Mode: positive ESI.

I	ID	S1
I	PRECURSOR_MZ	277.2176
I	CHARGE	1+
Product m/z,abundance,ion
91.0543,999,C7H7+
131.0854,380,C10H11+
117.0697,290,C9H9+
105.0700,206,C8H9+
259.2054,183,C18H27O+ loss of H2O
145.1010,129,C11H13+
159.1167,120,C12H15+
95.0857,118,C7H11+
171.1177,104,
81.0702,83,C6H9+
157.1014,83,
83.0852,76,C6H11+
92.0577,75,
137.1318,67,C10H17+
260.2094,59,
241.1962,59,C18H25+ loss of 2 H2O
119.0851,54,C9H11+
109.1015,48,C8H13+
143.0852,46,C11H11+
97.1014,46,C7H13+
163.1474,35,
Call: Composition C18H29O2+; not identified further. Elutes at 14.8 min.

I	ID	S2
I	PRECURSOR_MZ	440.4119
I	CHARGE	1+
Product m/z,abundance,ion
440.4093,999,C27H54NO3+ precursor
283.2631,432,C18H35O2+
102.0913,293,C5H12NO+
340.3207,256,C21H42NO2+
284.2663,98,
85.0649,82,C5H9O+
123.1176,61,C9H15+
341.3246,52,
Call: Likely formula C27H53NO3 ([M+H]+, ion C27H54NO3+). Class: Fatty Acyls. Elutes at 14.8 min.
Structure candidates for C27H53NO3 [M+H]+, most likely first: 0.21 CCCCCCCCCCCCCCCC(=O)OCCN1C(C)(C)CC(O)CC1(C)C (in silico); 0.79 other

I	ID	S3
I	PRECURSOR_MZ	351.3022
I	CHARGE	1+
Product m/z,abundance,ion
351.3005,999,C21H39N2O2+ precursor
129.1022,592,C6H13N2O+
84.0806,549,C5H10N+
333.2893,187,C21H37N2O+ loss of H2O
83.0854,127,C6H11+
223.2055,89,C15H27O+
97.1008,86,C7H13+
112.0761,73,C6H10NO+
69.0697,61,C5H9+
121.1005,52,C9H13+
81.0702,51,C6H9+
95.0852,50,C7H11+
79.0538,38,C6H7+
334.2942,37,
107.0848,36,C8H11+
93.0697,34,C7H9+
222.2218,34,C15H28N+
309.2897,33,C19H37N2O+ loss of C2H2O
135.1170,30,C10H15+
130.1059,30,
105.0695,27,C8H9+
85.0840,23,
91.0548,22,
109.1007,21,
97.0642,21,
111.1178,18,
Call: Likely formula C21H38N2O2 ([M+H]+, ion C21H39N2O2+). Class: Carboxylic acids and derivatives. Elutes at 14.8 min.
Structure candidates for C21H38N2O2 [M+H]+, most likely first: 0.20 CCCCCCCCCCCCC=CC(=O)NC1CCCCNC1=O (in silico); 0.80 other

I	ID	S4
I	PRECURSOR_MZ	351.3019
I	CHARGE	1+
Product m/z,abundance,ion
351.3004,999,C21H39N2O2+ precursor
129.1022,541,C6H13N2O+
84.0808,529,C5H10N+
333.2900,197,C21H37N2O+ loss of H2O
83.0857,108,C6H11+
223.2056,87,C15H27O+
112.0758,75,C6H10NO+
97.1013,68,C7H13+
69.0698,51,C5H9+
121.1016,46,C9H13+
81.0701,42,C6H9+
334.2930,40,
309.2896,39,C19H37N2O+ loss of C2H2O
95.0855,39,C7H11+
93.0702,35,C7H9+
130.1053,34,
222.2219,32,C15H28N+
109.1015,30,C8H13+
79.0545,29,C6H7+
85.0848,26,
97.0651,23,C6H9O+
111.0818,22,
135.1168,22,C10H15+
107.0852,18,
Call: Composition C21H39N2O2+; not identified further. Class: Carboxylic acids and derivatives. Elutes at 14.8 min.

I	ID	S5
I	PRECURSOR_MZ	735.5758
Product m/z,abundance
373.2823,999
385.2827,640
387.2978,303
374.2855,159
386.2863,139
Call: Not annotated. Elutes at 14.9 min.

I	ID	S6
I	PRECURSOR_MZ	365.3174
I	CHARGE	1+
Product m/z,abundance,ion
129.1021,999,C6H13N2O+
84.0807,553,C5H10N+
365.3157,183,C22H41N2O2+ precursor
363.3002,123,
130.1057,68,
95.0855,35,C7H11+
81.0702,34,C6H9+
347.3052,31,C22H39N2O+ loss of H2O
Call: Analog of FA 16:1 amide of lysine; mass difference -18.0106, -H2O. Ion formula C22H41N2O2+. The formula is firmer than the structure. Elutes at 14.9 min.

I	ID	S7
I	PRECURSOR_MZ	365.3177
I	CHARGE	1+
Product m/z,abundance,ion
129.1021,999,C6H13N2O+
84.0807,587,C5H10N+
365.3155,181,C22H41N2O2+ precursor
363.3008,71,
130.1053,67,
Call: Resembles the [M+H]+ spectrum of FA 16:1 amide of lysine (m/z 383.3268); the precursor differs by -H2O. Ion formula C22H41N2O2+. The scaffold is a hypothesis. Elutes at 14.9 min.

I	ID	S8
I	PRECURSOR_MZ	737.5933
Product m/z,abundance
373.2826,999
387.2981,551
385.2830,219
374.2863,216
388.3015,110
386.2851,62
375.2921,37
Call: Not annotated. Elutes at 14.9 min.

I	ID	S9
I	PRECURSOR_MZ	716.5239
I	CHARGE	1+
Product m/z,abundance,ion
351.3005,999,C19H44O3P+
129.1023,703,
575.5017,634,C37H67O4+
716.5204,297,C39H75NO8P+ precursor
352.3052,226,
365.3161,205,C20H46O3P+
95.0855,199,C7H11+
576.5051,199,
333.2907,169,
81.0701,140,C6H9+
97.1017,139,C7H13+
83.0856,128,C6H11+
109.1011,114,C8H13+
135.1166,112,C10H15+
84.0809,105,C5H10N+
121.1017,103,C9H13+
223.2059,102,C15H27O+
115.0863,93,
387.3001,90,C22H44O3P+
280.2625,82,C18H34NO+
237.2218,73,C16H29O+
111.1166,72,C8H15+
265.2532,66,C18H33O+
388.3009,66,C28H38N+
149.1330,65,C11H17+
577.5101,62,
363.3029,59,
123.1173,56,C9H15+
Call: Fragments are those of a phosphatidylethanolamine. Mass fits PE 34:2, C39H74NO8P, as [M+H]+. Elutes at 14.9 min.

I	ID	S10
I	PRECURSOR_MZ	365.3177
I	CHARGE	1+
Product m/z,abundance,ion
129.1022,999,C6H13N2O+
84.0808,559,C5H10N+
365.3160,172,C22H41N2O2+ precursor
130.1054,53,
363.2997,42,
Call: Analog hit: FA 16:1 amide of lysine | [M+H]+ | delta -18.0106 | -H2O. Ion formula C22H41N2O2+. Most simply water lost: an anhydro form, or an in-source dehydration ion of the same compound, position undetermined. The formula is firmer than the structure. Elutes at 14.9 min.

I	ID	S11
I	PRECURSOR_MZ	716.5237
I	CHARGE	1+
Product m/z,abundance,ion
351.3008,999,C19H44O3P+
129.1021,601,
575.5022,577,C37H67O4+
716.5211,308,C39H75NO8P+ precursor
352.3037,249,
576.5064,199,
365.3162,175,C20H46O3P+
95.0856,130,C7H11+
83.0857,119,C6H11+
333.2912,113,
81.0700,109,C6H9+
97.1012,107,C7H13+
388.3006,105,C28H38N+
223.2057,104,C15H27O+
387.2986,96,
135.1169,91,C10H15+
121.1014,89,C9H13+
109.1009,85,C8H13+
115.0863,85,
577.5162,71,C37H69O4+
84.0804,63,C5H10N+
280.2639,60,C18H34NO+
237.2215,58,C16H29O+
123.1171,52,C9H15+
130.1056,46,
363.2997,46,
265.2521,45,C18H33O+
111.1171,45,C8H15+
Call: Level 3: PE 34:2 | C39H74NO8P | [M+H]+. Elutes at 15.0 min.

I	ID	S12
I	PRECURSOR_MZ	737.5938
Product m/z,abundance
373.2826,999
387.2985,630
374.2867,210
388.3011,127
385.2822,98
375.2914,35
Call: Unknown. Elutes at 15.0 min.

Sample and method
Sample origin: Vibrio coralliilyticus
MS platform: impact II
Sample metadata: extract: fresh (wet) material; material: bacterial culture from coral isolate
